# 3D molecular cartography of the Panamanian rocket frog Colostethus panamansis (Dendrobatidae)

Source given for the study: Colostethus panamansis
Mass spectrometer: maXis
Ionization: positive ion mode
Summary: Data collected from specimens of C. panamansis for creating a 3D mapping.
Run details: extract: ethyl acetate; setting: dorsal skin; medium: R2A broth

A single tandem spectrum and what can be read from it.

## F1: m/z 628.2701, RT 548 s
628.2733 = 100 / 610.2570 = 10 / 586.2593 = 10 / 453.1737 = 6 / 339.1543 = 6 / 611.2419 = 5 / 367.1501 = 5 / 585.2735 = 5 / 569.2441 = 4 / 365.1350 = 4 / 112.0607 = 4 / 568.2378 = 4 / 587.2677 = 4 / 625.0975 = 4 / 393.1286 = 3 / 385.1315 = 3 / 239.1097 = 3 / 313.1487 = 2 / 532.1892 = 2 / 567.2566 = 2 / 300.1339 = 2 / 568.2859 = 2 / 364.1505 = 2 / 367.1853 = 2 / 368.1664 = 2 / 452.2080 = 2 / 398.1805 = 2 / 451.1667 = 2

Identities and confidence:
F1 (628.2701): Formula C30H35F2N7O6 ([M+H]+), rings plus double bonds: 16. No structure assigned.
Fragment ions: 628.2733 precursor; 611.2419 C30H33F2N6O6+; 610.2570 C30H34F2N7O5+; 586.2593 C28H34F2N7O5+; 532.1892 C27H24F2N7O3+
